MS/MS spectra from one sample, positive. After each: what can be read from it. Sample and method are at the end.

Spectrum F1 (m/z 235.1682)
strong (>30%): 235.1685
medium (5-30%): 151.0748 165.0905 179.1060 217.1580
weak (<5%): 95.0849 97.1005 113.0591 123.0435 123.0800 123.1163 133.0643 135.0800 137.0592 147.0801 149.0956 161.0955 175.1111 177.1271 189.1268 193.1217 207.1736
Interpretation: Ion C15H23O2+, likely [M+H]+ of C15H22O2; structure open. Likely class: Organooxygen compounds. Retention 14.3 min.
Peaks:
  95.0849 = C7H11+
  97.1005 = C7H13+
  113.0591 = C6H9O2+
  123.0435 = C7H7O2+
  123.0800 = C8H11O+
  123.1163 = C9H15+
  133.0643 = C9H9O+
  135.0800 = C9H11O+
  137.0592 = C8H9O2+ (loss of C7H14)
  147.0801 = C10H11O+ (loss of C5H12O)
  149.0956 = C10H13O+ (loss of C5H10O)
  151.0748 = C9H11O2+ (loss of C6H12)
  161.0955 = C11H13O+ (loss of C4H10O)
  165.0905 = C10H13O2+ (loss of C5H10)
  175.1111 = C12H15O+ (loss of C3H8O)
  177.1271 = C12H17O+ (loss of C3H6O)
  179.1060 = C11H15O2+ (loss of C4H8)
  189.1268 = C13H17O+ (loss of C2H6O)
  193.1217 = C12H17O2+ (loss of C3H6)
  207.1736 = C14H23O+ (loss of CO)
  217.1580 = C15H21O+ (loss of H2O)
  235.1685 = precursor

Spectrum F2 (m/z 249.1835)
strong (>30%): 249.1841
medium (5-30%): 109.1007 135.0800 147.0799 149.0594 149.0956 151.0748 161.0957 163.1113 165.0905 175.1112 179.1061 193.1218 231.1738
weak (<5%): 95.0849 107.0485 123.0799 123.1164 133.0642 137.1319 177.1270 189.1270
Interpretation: Ion C16H25O2+, likely [M+H]+ of C16H24O2; structure open. Retention 14.9 min.
Peaks:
  95.0849 = C7H11+
  107.0485 = C7H7O+
  109.1007 = C8H13+
  123.0799 = C8H11O+
  123.1164 = C9H15+
  133.0642 = C9H9O+
  135.0800 = C9H11O+
  137.1319 = C10H17+
  147.0799 = C10H11O+
  149.0594 = C9H9O2+
  149.0956 = C10H13O+
  151.0748 = C9H11O2+ (loss of C7H14)
  161.0957 = C11H13O+ (loss of C5H12O)
  163.1113 = C11H15O+ (loss of C5H10O)
  165.0905 = C10H13O2+ (loss of C6H12)
  175.1112 = C12H15O+ (loss of C4H10O)
  177.1270 = C12H17O+ (loss of C4H8O)
  179.1061 = C11H15O2+ (loss of C5H10)
  189.1270 = C13H17O+ (loss of C3H8O)
  193.1218 = C12H17O2+ (loss of C4H8)
  231.1738 = C16H23O+ (loss of H2O)
  249.1841 = precursor

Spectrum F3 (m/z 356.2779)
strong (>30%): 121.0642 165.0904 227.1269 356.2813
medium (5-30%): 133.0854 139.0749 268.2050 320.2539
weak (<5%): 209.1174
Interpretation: Ion formula C20H38NO4+; adduct and structure open. Likely class: Benzene and substituted derivatives. Retention 15.0 min.
Peaks:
  121.0642 = C8H9O+
  139.0749 = C8H11O2+
  165.0904 = C10H13O2+
  227.1269 = C12H19O4+
  268.2050 = C19H26N+ (loss of CH12O4)
  356.2813 = precursor

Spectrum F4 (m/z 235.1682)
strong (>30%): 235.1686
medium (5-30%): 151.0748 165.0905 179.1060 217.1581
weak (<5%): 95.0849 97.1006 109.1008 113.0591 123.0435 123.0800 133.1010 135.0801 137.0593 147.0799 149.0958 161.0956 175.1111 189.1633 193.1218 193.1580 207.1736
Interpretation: Ion C15H23O2+, likely [M+H]+ of C15H22O2; structure open. Likely class: Organooxygen compounds. Retention 15.3 min.
Peaks:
  95.0849 = C7H11+
  97.1006 = C7H13+
  109.1008 = C8H13+
  113.0591 = C6H9O2+
  123.0435 = C7H7O2+
  123.0800 = C8H11O+
  133.1010 = C10H13+
  135.0801 = C9H11O+
  137.0593 = C8H9O2+ (loss of C7H14)
  147.0799 = C10H11O+ (loss of C5H12O)
  149.0958 = C10H13O+ (loss of C5H10O)
  151.0748 = C9H11O2+ (loss of C6H12)
  161.0956 = C11H13O+ (loss of C4H10O)
  165.0905 = C10H13O2+ (loss of C5H10)
  175.1111 = C12H15O+ (loss of C3H8O)
  179.1060 = C11H15O2+ (loss of C4H8)
  189.1633 = C14H21+ (loss of CH2O2)
  193.1218 = C12H17O2+ (loss of C3H6)
  193.1580 = C13H21O+ (loss of C2H2O)
  207.1736 = C14H23O+ (loss of CO)
  217.1581 = C15H21O+ (loss of H2O)
  235.1686 = precursor

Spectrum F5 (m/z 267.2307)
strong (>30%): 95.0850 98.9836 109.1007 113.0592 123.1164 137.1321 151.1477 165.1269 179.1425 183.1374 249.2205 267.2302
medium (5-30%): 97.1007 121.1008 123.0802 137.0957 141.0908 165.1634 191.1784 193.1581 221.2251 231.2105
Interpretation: Ion C17H31O2+, likely [M+H]+ of C17H30O2; structure open. Retention 15.5 min.
Peaks:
  95.0850 = C7H11+
  97.1007 = C7H13+
  109.1007 = C8H13+
  113.0592 = C6H9O2+
  121.1008 = C9H13+
  123.0802 = C8H11O+
  123.1164 = C9H15+
  137.0957 = C9H13O+
  137.1321 = C10H17+
  141.0908 = C8H13O2+
  151.1477 = C11H19+
  165.1269 = C11H17O+
  165.1634 = C12H21+
  179.1425 = C12H19O+ (loss of C5H12O)
  183.1374 = C11H19O2+ (loss of C6H12)
  191.1784 = C14H23+ (loss of C3H8O2)
  193.1581 = C13H21O+ (loss of C4H10O)
  221.2251 = C16H29+ (loss of CH2O2)
  231.2105 = C17H27+ (loss of 2 H2O)
  249.2205 = C17H29O+ (loss of H2O)
  267.2302 = precursor
Candidates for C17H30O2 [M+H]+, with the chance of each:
  4-dodecyl-2-methyl-2H-furan-5-one, CCCCCCCCCCCCC1=CC(C)OC1=O, p=22%
  Capensifuranone, CCCC(C)CC(C)CC(C)C1OC(=O)C(C)=C1C, p=7%
  2-heptyl-4-hexyl-2H-furan-5-one, CCCCCCCC1C=C(CCCCCC)C(=O)O1, p=6%
  something else, p=65%

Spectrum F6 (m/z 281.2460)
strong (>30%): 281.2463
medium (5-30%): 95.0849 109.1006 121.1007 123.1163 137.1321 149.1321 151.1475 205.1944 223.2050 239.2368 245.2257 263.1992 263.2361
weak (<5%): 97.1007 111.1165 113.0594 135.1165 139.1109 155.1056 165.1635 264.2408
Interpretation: Ion formula C18H33O2+; adduct and structure open. Retention 15.6 min.
Peaks:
  95.0849 = C7H11+
  97.1007 = C7H13+
  109.1006 = C8H13+
  111.1165 = C8H15+
  113.0594 = C6H9O2+
  121.1007 = C9H13+
  123.1163 = C9H15+
  135.1165 = C10H15+
  137.1321 = C10H17+
  139.1109 = C9H15O+
  149.1321 = C11H17+
  151.1475 = C11H19+
  155.1056 = C9H15O2+
  165.1635 = C12H21+
  205.1944 = C15H25+ (loss of C3H8O2)
  223.2050 = C15H27O+ (loss of C3H6O)
  239.2368 = C16H31O+ (loss of C2H2O)
  245.2257 = C18H29+ (loss of 2 H2O)
  263.2361 = C18H31O+ (loss of H2O)
  281.2463 = precursor

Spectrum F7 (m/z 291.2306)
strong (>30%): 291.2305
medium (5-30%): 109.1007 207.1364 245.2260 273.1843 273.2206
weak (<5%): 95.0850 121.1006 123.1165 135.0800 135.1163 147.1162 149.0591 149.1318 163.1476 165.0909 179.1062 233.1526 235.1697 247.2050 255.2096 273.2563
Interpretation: Ion formula C19H31O2+; adduct and structure open. Retention 15.7 min.
Peaks:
  95.0850 = C7H11+
  109.1007 = C8H13+
  121.1006 = C9H13+
  123.1165 = C9H15+
  135.0800 = C9H11O+
  135.1163 = C10H15+
  147.1162 = C11H15+
  149.0591 = C9H9O2+
  149.1318 = C11H17+
  163.1476 = C12H19+
  165.0909 = C10H13O2+
  179.1062 = C11H15O2+
  207.1364 = C13H19O2+ (loss of C6H12)
  233.1526 = C15H21O2+ (loss of C4H10)
  235.1697 = C15H23O2+ (loss of C4H8)
  245.2260 = C18H29+ (loss of CH2O2)
  247.2050 = C17H27O+ (loss of C2H4O)
  255.2096 = C19H27+ (loss of 2 H2O)
  273.2206 = C19H29O+ (loss of H2O)
  291.2305 = precursor

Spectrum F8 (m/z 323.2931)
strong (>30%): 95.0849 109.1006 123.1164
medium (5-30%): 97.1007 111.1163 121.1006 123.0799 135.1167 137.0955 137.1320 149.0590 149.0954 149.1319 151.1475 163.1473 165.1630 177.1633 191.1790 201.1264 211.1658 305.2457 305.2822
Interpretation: Ion formula C21H39O2+; adduct and structure open. Retention 15.8 min.
Peaks:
  95.0849 = C7H11+
  97.1007 = C7H13+
  109.1006 = C8H13+
  111.1163 = C8H15+
  121.1006 = C9H13+
  123.0799 = C8H11O+
  123.1164 = C9H15+
  135.1167 = C10H15+
  137.0955 = C9H13O+
  137.1320 = C10H17+
  149.0954 = C10H13O+
  149.1319 = C11H17+
  151.1475 = C11H19+
  163.1473 = C12H19+
  165.1630 = C12H21+
  177.1633 = C13H21+
  191.1790 = C14H23+
  305.2822 = C21H37O+ (loss of H2O)

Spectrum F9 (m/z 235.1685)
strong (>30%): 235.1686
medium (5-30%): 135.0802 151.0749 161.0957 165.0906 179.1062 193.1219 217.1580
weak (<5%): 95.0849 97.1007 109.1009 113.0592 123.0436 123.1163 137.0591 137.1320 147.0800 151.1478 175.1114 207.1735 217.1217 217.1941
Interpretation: Ion C15H23O2+, likely [M+H]+ of C15H22O2; structure open. Retention 16.8 min.
Peaks:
  95.0849 = C7H11+
  97.1007 = C7H13+
  109.1009 = C8H13+
  113.0592 = C6H9O2+
  123.0436 = C7H7O2+
  123.1163 = C9H15+
  135.0802 = C9H11O+
  137.0591 = C8H9O2+ (loss of C7H14)
  137.1320 = C10H17+ (loss of C5H6O2)
  147.0800 = C10H11O+ (loss of C5H12O)
  151.0749 = C9H11O2+ (loss of C6H12)
  151.1478 = C11H19+ (loss of C4H4O2)
  161.0957 = C11H13O+ (loss of C4H10O)
  165.0906 = C10H13O2+ (loss of C5H10)
  175.1114 = C12H15O+ (loss of C3H8O)
  179.1062 = C11H15O2+ (loss of C4H8)
  193.1219 = C12H17O2+ (loss of C3H6)
  207.1735 = C14H23O+ (loss of CO)
  217.1580 = C15H21O+ (loss of H2O)
  235.1686 = precursor

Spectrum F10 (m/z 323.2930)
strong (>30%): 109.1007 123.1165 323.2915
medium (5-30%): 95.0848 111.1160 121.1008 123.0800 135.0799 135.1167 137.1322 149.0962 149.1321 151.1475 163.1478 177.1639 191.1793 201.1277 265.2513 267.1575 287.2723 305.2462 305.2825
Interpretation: Ion formula C21H39O2+; adduct and structure open. Retention 17.1 min.
Peaks:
  95.0848 = C7H11+
  109.1007 = C8H13+
  111.1160 = C8H15+
  121.1008 = C9H13+
  123.0800 = C8H11O+
  123.1165 = C9H15+
  135.0799 = C9H11O+
  135.1167 = C10H15+
  137.1322 = C10H17+
  149.0962 = C10H13O+
  149.1321 = C11H17+
  151.1475 = C11H19+
  163.1478 = C12H19+
  177.1639 = C13H21+
  191.1793 = C14H23+
  265.2513 = C18H33O+ (loss of C3H6O)
  287.2723 = C21H35+ (loss of 2 H2O)
  305.2825 = C21H37O+ (loss of H2O)
  323.2915 = precursor

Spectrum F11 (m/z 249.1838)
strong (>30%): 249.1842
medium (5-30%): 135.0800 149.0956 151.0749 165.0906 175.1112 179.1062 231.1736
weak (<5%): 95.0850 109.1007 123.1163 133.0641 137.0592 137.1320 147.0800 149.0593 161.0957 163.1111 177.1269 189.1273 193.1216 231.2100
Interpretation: Ion C16H25O2+, likely [M+H]+ of C16H24O2; structure open. Retention 17.4 min.
Peaks:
  95.0850 = C7H11+
  109.1007 = C8H13+
  123.1163 = C9H15+
  133.0641 = C9H9O+
  135.0800 = C9H11O+
  137.0592 = C8H9O2+
  137.1320 = C10H17+
  147.0800 = C10H11O+
  149.0593 = C9H9O2+
  149.0956 = C10H13O+
  151.0749 = C9H11O2+ (loss of C7H14)
  161.0957 = C11H13O+ (loss of C5H12O)
  163.1111 = C11H15O+ (loss of C5H10O)
  165.0906 = C10H13O2+ (loss of C6H12)
  175.1112 = C12H15O+ (loss of C4H10O)
  177.1269 = C12H17O+ (loss of C4H8O)
  179.1062 = C11H15O2+ (loss of C5H10)
  189.1273 = C13H17O+ (loss of C3H8O)
  193.1216 = C12H17O2+ (loss of C4H8)
  231.1736 = C16H23O+ (loss of H2O)
  249.1842 = precursor

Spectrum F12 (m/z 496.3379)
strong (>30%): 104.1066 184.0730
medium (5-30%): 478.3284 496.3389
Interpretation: LPC 16:0, C24H50NO7P, [M+H]+; lysophosphatidylcholine by its class-specific fragments. Retention 17.5 min.
Peaks:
  104.1066 = C5H14NO+
  184.0730 = C5H15NO4P+
  478.3284 = C24H49NO6P+ (loss of H2O)
  496.3389 = precursor

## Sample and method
Source: Homo sapiens
Acquired on: LTQ Orbitrap Velos
Treatment: icMERS-CoV infection
Method: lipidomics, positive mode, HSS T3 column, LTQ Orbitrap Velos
Time: 12 h
Extract: MPLEx chloroform phase (lipids)
Material: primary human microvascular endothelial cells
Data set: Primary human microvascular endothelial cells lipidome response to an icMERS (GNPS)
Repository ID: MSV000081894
